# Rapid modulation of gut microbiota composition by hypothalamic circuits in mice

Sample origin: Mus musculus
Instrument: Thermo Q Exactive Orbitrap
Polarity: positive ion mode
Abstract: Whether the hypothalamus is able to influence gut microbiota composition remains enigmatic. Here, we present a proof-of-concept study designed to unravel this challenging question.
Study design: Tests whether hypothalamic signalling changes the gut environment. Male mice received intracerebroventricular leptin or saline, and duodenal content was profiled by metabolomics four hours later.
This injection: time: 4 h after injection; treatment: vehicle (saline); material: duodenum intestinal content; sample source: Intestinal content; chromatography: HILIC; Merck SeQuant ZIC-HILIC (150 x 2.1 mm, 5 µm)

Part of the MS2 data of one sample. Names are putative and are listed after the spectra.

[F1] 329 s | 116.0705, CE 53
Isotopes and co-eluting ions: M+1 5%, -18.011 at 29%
71.013 = 1.00 = C3H3O2+ (C2H7N lost),
88.039 = 0.87 = C3H6NO2+ (C2H4 lost),
70.065 = 0.85 = C4H8N+ (CH2O2 lost),
116.071 = 0.25 = C5H10NO2+ precursor,
74.910 = 0.08,
70.029 = 0.07 = C3H4NO+ (C2H6O lost),
88.004 = 0.07,
65.030 = 0.07
[F2] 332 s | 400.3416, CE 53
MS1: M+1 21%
85.028 = 1.00 = C4H5O2+,
400.344 = 0.59 = C23H46NO4+ precursor,
60.081 = 0.07 = C3H10N+,
57.034 = 0.05 = C3H5O+,
84.081 = 0.04 = C5H10N+,
92.003 = 0.03,
95.086 = 0.03,
189.076 = 0.02,
67.055 = 0.02,
58.065 = 0.02
[F3] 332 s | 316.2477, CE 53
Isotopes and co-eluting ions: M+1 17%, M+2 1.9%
85.028 = 1.00 = C4H5O2+,
86.032 = 0.28,
60.081 = 0.08 = C3H10N+,
57.034 = 0.05 = C3H5O+,
258.178 = 0.03,
84.081 = 0.02,
58.065 = 0.02
[F4] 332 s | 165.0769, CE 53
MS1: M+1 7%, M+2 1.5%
165.077 = 1.00 = C7H9N4O+ precursor,
124.051 = 0.09 = C5H6N3O+ (C2H3N lost),
92.003 = 0.09,
81.045 = 0.07 = C4H5N2+ (C3H4N2O lost),
108.056 = 0.07 = C5H6N3+ (C2H3NO lost),
69.045 = 0.07 = C3H5N2+ (C4H4N2O lost),
124.059 = 0.05,
126.067 = 0.04 = C5H8N3O+ (C2HN lost),
96.056 = 0.04 = C4H6N3+ (C3H3NO lost),
81.053 = 0.03,
50.973 = 0.02
[F5] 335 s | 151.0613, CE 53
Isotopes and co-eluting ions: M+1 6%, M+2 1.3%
151.062 = 1.00 = C6H7N4O+ precursor,
110.035 = 0.12 = C4H4N3O+ (C2H3N lost),
55.029 = 0.07 = C2H3N2+ (C4H4N2O lost),
133.051 = 0.07 = C6H5N4+ (H2O lost),
82.040 = 0.05 = C3H4N3+ (C3H3NO lost),
106.040 = 0.04 = C5H4N3+ (CH3NO lost),
124.051 = 0.04 = C5H6N3O+ (HCN lost),
94.040 = 0.04 = C4H4N3+ (C2H3NO lost),
81.045 = 0.03 = C4H5N2+ (C2H2N2O lost),
69.045 = 0.03 = C3H5N2+ (C3H2N2O lost),
79.029 = 0.02 = C4H3N2+ (C2H4N2O lost),
108.056 = 0.02 = C5H6N3+ (HNCO lost),
67.029 = 0.01 = C3H3N2+ (C3H4N2O lost),
73.922 = 0.01,
68.887 = 0.01,
56.896 = 0.01
[F6] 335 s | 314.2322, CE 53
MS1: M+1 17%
85.028 = 1.00 = C4H5O2+,
86.032 = 0.28,
92.000 = 0.07,
60.081 = 0.07 = C3H10N+,
256.163 = 0.05,
69.070 = 0.05 = C5H9+,
55.054 = 0.04 = C4H7+,
57.034 = 0.04,
58.065 = 0.03,
218.877 = 0.03,
223.139 = 0.03,
93.070 = 0.03,
84.081 = 0.03,
303.132 = 0.02,
78.983 = 0.02,
59.069 = 0.02
[F7] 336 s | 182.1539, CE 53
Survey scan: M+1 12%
83.049 = 1.00 = C5H7O+ (C6H13N lost),
84.053 = 0.76,
80.102 = 0.49,
58.065 = 0.44 = C3H8N+
[F8] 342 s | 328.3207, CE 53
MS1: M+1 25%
328.321 = 1.00 = C20H42NO2+ precursor,
72.081 = 0.94 = C4H10N+,
90.091 = 0.25 = C4H12NO+,
283.263 = 0.21 = C18H35O2+ (C2H7N lost),
57.070 = 0.16 = C4H9+,
92.001 = 0.14,
70.065 = 0.10 = C4H8N+,
71.086 = 0.10 = C5H11+,
92.006 = 0.08,
222.963 = 0.07
[F9] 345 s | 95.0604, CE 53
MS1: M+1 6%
54.034 = 1.00 = C3H4N+ (C2H3N lost),
95.061 = 0.02 = C5H7N2+ precursor,
55.042 = 0.02
[F10] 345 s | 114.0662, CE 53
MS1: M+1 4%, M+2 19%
114.066 = 1.00 = C4H8N3O+ precursor,
58.065 = 0.06 = C3H8N+ (CN2O lost),
86.071 = 0.06 = C3H8N3+ (CO lost),
104.082 = 0.03,
59.035 = 0.01
[F11] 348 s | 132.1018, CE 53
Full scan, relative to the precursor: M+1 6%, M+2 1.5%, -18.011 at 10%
86.097 = 1.00 = C5H12N+ (CH2O2 lost),
58.065 = 0.21 = C3H8N+ (C3H6O2 lost),
72.081 = 0.12 = C4H10N+ (C2H4O2 lost),
92.002 = 0.09,
132.102 = 0.09 = C6H14NO2+ precursor,
69.070 = 0.08 = C5H9+ (CH5NO2 lost)
[F12] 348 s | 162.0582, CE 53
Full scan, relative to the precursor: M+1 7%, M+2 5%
58.065 = 1.00 = C3H8N+,
58.995 = 0.58 = C2H3S+,
162.058 = 0.47 = C6H12NO2S+ precursor,
99.026 = 0.18 = C5H7S+ (CH5NO2 lost),
102.091 = 0.14 = C5H12NO+ (COS lost),
86.990 = 0.14 = C3H3OS+ (C3H9NO lost),
73.011 = 0.14 = C3H5S+ (C3H7NO2 lost),
116.053 = 0.13 = C5H10NS+ (CH2O2 lost),
88.040 = 0.12 = C3H6NO2+ (C3H6S lost),
145.032 = 0.12 = C6H9O2S+ (NH3 lost),
157.038 = 0.10,
92.002 = 0.10,
57.971 = 0.08
[F13] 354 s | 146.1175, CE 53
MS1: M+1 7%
86.097 = 1.00 = C5H12N+ (C2H4O2 lost),
87.044 = 0.44 = C4H7O2+ (C3H9N lost),
69.070 = 0.12 = C5H9+ (C2H7NO2 lost),
62.929 = 0.12,
146.118 = 0.07 = C7H16NO2+ precursor,
121.966 = 0.04,
122.970 = 0.04,
73.058 = 0.04,
70.997 = 0.04
[F14] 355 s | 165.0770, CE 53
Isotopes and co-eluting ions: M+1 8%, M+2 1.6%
165.077 = 1.00 = C7H9N4O+ precursor,
124.051 = 0.09 = C5H6N3O+ (C2H3N lost),
108.055 = 0.06 = C5H6N3+ (C2H3NO lost),
69.045 = 0.06 = C3H5N2+ (C4H4N2O lost),
81.045 = 0.05 = C4H5N2+ (C3H4N2O lost),
92.006 = 0.05,
92.000 = 0.04,
67.029 = 0.03 = C3H3N2+ (C4H6N2O lost),
55.029 = 0.03 = C2H3N2+,
79.029 = 0.03 = C4H3N2+ (C3H6N2O lost),
54.034 = 0.02 = C3H4N+
[F15] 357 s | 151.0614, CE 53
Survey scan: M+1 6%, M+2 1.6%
151.062 = 1.00 = C6H7N4O+ precursor,
110.035 = 0.12 = C4H4N3O+ (C2H3N lost),
133.051 = 0.06 = C6H5N4+ (H2O lost),
55.029 = 0.06 = C2H3N2+ (C4H4N2O lost),
124.051 = 0.05 = C5H6N3O+ (HCN lost),
94.040 = 0.05 = C4H4N3+ (C2H3NO lost),
82.040 = 0.04 = C3H4N3+ (C3H3NO lost),
108.056 = 0.03 = C5H6N3+ (HNCO lost),
67.029 = 0.03 = C3H3N2+ (C3H4N2O lost),
79.029 = 0.03 = C4H3N2+ (C2H4N2O lost),
69.045 = 0.02 = C3H5N2+ (C3H2N2O lost),
81.045 = 0.02 = C4H5N2+ (C2H2N2O lost),
106.040 = 0.02 = C5H4N3+ (CH3NO lost),
128.045 = 0.02,
96.056 = 0.01 = C4H6N3+ (C2HNO lost),
92.004 = 0.01,
72.937 = 0.01,
66.911 = 0.01,
91.050 = 0.01,
122.920 = 0.01,
112.051 = 0.01 = C4H6N3O+ (C2HN lost),
88.909 = 0.01
[F16] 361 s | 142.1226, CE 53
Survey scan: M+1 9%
84.081 = 1.00 = C5H10N+ (C3H6O lost),
142.123 = 0.10 = C8H16NO+ precursor,
56.050 = 0.08 = C3H6N+ (C5H10O lost),
92.002 = 0.04
[F17] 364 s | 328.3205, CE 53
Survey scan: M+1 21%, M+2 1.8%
328.321 = 1.00 = C20H42NO2+ precursor,
72.081 = 0.86 = C4H10N+,
310.309 = 0.57,
92.003 = 0.26,
283.264 = 0.23 = C18H35O2+ (C2H7N lost),
57.070 = 0.15 = C4H9+,
90.091 = 0.13 = C4H12NO+,
55.055 = 0.12 = C4H7+,
67.055 = 0.11 = C5H7+,
56.050 = 0.10 = C3H6N+,
70.065 = 0.09 = C4H8N+,
71.086 = 0.06 = C5H11+,
273.318 = 0.06,
73.984 = 0.05,
57.009 = 0.05
[F18] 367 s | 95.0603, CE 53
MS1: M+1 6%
54.034 = 1.00 = C3H4N+ (C2H3N lost),
55.042 = 0.03
[F19] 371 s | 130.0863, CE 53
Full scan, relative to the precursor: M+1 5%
70.065 = 1.00 = C4H8N+ (C2H4O2 lost),
130.086 = 0.17 = C6H12NO2+ precursor,
88.039 = 0.13 = C3H6NO2+ (C3H6 lost),
71.013 = 0.10 = C3H3O2+ (C3H9N lost),
84.081 = 0.02
[F20] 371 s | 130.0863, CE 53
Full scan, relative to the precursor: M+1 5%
72.081 = 1.00 = C4H10N+ (C2H2O2 lost),
86.097 = 0.93 = C5H12N+ (CO2 lost),
55.055 = 0.25 = C4H7+ (C2H5NO2 lost),
57.058 = 0.13,
69.070 = 0.12 = C5H9+ (CH3NO2 lost),
73.065 = 0.10 = C4H9O+ (C2H3NO lost),
111.964 = 0.09,
66.911 = 0.08
[F21] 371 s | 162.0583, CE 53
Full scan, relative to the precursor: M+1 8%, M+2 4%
58.066 = 1.00 = C3H8N+,
58.995 = 0.58 = C2H3S+,
162.059 = 0.43 = C6H12NO2S+ precursor,
92.000 = 0.25,
99.027 = 0.21 = C5H7S+ (CH5NO2 lost),
92.006 = 0.18,
73.011 = 0.14 = C3H5S+ (C3H7NO2 lost),
116.053 = 0.13 = C5H10NS+ (CH2O2 lost),
86.990 = 0.12 = C3H3OS+ (C3H9NO lost),
145.032 = 0.11 = C6H9O2S+ (NH3 lost),
105.001 = 0.10 = C3H5O2S+ (C3H7N lost),
67.024 = 0.07,
52.967 = 0.07,
64.990 = 0.07
[F22] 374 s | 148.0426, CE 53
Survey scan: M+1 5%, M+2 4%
58.995 = 1.00 = C2H3S+ (C3H7NO2 lost),
85.011 = 0.50 = C4H5S+ (CH5NO2 lost),
148.043 = 0.34 = C5H10NO2S+ precursor,
92.001 = 0.27,
102.037 = 0.27 = C4H8NS+ (CH2O2 lost),
86.990 = 0.25 = C3H3OS+ (C2H7NO lost),
131.016 = 0.24 = C5H7O2S+ (NH3 lost),
105.000 = 0.11 = C3H5O2S+ (C2H5N lost),
64.927 = 0.09,
76.022 = 0.09 = C2H6NS+ (C3H4O2 lost),
102.091 = 0.07,
57.988 = 0.07,
88.040 = 0.07 = C3H6NO2+ (C2H4S lost),
70.090 = 0.06
[F23] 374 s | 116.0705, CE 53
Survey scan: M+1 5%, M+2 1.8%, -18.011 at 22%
70.065 = 1.00 = C4H8N+ (CH2O2 lost),
71.013 = 0.62 = C3H3O2+ (C2H7N lost),
88.039 = 0.57 = C3H6NO2+ (C2H4 lost),
116.071 = 0.22 = C5H10NO2+ precursor,
92.003 = 0.17,
58.065 = 0.09 = C3H8N+ (C2H2O2 lost)
[F24] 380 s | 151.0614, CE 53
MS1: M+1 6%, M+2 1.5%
151.062 = 1.00 = C6H7N4O+ precursor,
110.035 = 0.11 = C4H4N3O+ (C2H3N lost),
55.029 = 0.07 = C2H3N2+ (C4H4N2O lost),
133.051 = 0.06 = C6H5N4+ (H2O lost),
106.040 = 0.04 = C5H4N3+ (CH3NO lost),
124.051 = 0.04 = C5H6N3O+ (HCN lost),
94.040 = 0.04 = C4H4N3+ (C2H3NO lost),
82.040 = 0.03 = C3H4N3+ (C3H3NO lost),
79.029 = 0.03 = C4H3N2+ (C2H4N2O lost),
108.055 = 0.02 = C5H6N3+ (HNCO lost),
67.029 = 0.02 = C3H3N2+ (C3H4N2O lost),
69.045 = 0.02 = C3H5N2+ (C3H2N2O lost),
81.045 = 0.02 = C4H5N2+ (C2H2N2O lost),
110.020 = 0.02,
113.964 = 0.02,
96.010 = 0.01,
126.066 = 0.01
[F25] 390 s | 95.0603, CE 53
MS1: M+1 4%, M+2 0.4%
54.034 = 1.00 = C3H4N+ (C2H3N lost),
55.042 = 0.02

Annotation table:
F1 (116.0705): Likely formula C5H9NO2 ([M+H]+, ion C5H10NO2+).
F2 (400.3416): The ion is C23H46NO4+. Class: Fatty Acyls.
F3 (316.2477): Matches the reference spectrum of CAR 10:0: C17H33NO4, ion [M+H]+. Compound class: acylcarnitine.
F4 (165.0769): The ion is C7H9N4O+. Class: Imidazopyrimidines.
F5 (151.0613): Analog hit: Hypoxanthine | O=c1[nH]cnc2[nH]cnc12 | [M+H]+ | delta +14.0157 | +CH2. Ion C6H7N4O+, neutral C6H6N4O. The link is tentative.
F6 (314.2322): The ion is C17H32NO4+. Class: Fatty Acyls.
F7 (182.1539): The ion is C11H20NO+.
F8 (328.3207): Likely formula C20H41NO2 ([M+H]+, ion C20H42NO2+). Class: Fatty Acyls.
Structure candidates for C20H41NO2 [M+H]+, most likely first: 2-(dimethylamino)ethyl hexadecanoate, CCCCCCCCCCCCCCCC(=O)OCCN(C)C 0.16; 1-(dimethylamino)ethyl hexadecanoate, CCCCCCCCCCCCCCCC(=O)OC(C)N(C)C 0.09; not listed 0.75
F9 (95.0604): The ion is C5H7N2+. Possibly formed in the source.
F10 (114.0662): Likely formula C4H7N3O ([M+H]+, ion C4H8N3O+).
Structure candidates for C4H7N3O [M+H]+, most likely first: Creatinine, CN1CC(=O)NC1=N 0.34; not listed 0.66
F11 (132.1018): Likely formula C6H13NO2 ([M+H]+, ion C6H14NO2+). Class: Carboxylic acids and derivatives.
Structure candidates for C6H13NO2 [M+H]+, most likely first: Isoleucine, CCC(C)C(N)C(=O)O 0.21; not listed 0.79
F12 (162.0582): Likely formula C6H11NO2S ([M+H]+, ion C6H12NO2S+). Class: Carboxylic acids and derivatives.
Structure candidates for C6H11NO2S [M+H]+, most likely first: CC1(C)NC(C(=O)O)CS1 0.29; 2-ethyl-1,3-thiazolidine-4-carboxylic acid, CCC1NC(C(=O)O)CS1 0.24; 6-methylthiomorpholine-3-carboxylic acid, CC1CNC(C(=O)O)CS1 0.04; not listed 0.43
F13 (146.1175): The ion is C7H16NO2+. Class: Carboxylic acids and derivatives.
F14 (165.0770): The ion is C7H9N4O+.
F15 (151.0614): The ion is C6H7N4O+. Class: Imidazopyrimidines.
F16 (142.1226): Likely formula C8H15NO ([M+H]+, ion C8H16NO+).
Structure candidates for C8H15NO [M+H]+, most likely first: Pelletierine, CC(=O)CC1CCCCN1 0.42; Hygrine, CC(=O)CC1CCCN1C 0.07; 3-prop-2-enoxypiperidine, C=CCOC1CCCNC1 0.05; not listed 0.46
F17 (328.3205): Likely formula C20H41NO2 ([M+H]+, ion C20H42NO2+). Class: Fatty Acyls.
Structure candidates for C20H41NO2 [M+H]+, most likely first: 2-(dimethylamino)ethyl hexadecanoate, CCCCCCCCCCCCCCCC(=O)OCCN(C)C 0.16; 1-(dimethylamino)ethyl hexadecanoate, CCCCCCCCCCCCCCCC(=O)OC(C)N(C)C 0.09; not listed 0.75
F18 (95.0603): The ion is C5H7N2+.
F19 (130.0863): Likely formula C6H11NO2 ([M+H]+, ion C6H12NO2+).
Structure candidates for C6H11NO2 [M+H]+, most likely first: 3-iminohexanoic acid, CCCC(=N)CC(=O)O 0.05; O=C(O)CC1CCCN1 0.05; not listed 0.90
F20 (130.0863): The ion is C6H12NO2+.
F21 (162.0583): The ion is C6H12NO2S+. Class: Carboxylic acids and derivatives.
F22 (148.0426): The ion is C5H10NO2S+. Class: Carboxylic acids and derivatives.
F23 (116.0705): Likely formula C5H9NO2 ([M+H]+, ion C5H10NO2+). Class: Carboxylic acids and derivatives.
Structure candidates for C5H9NO2 [M+H]+, most likely first: Proline, O=C(O)C1CCCN1 0.41; not listed 0.59
F24 (151.0614): The ion is C6H7N4O+. Class: Imidazopyrimidines.
F25 (95.0603): The ion is C5H7N2+.
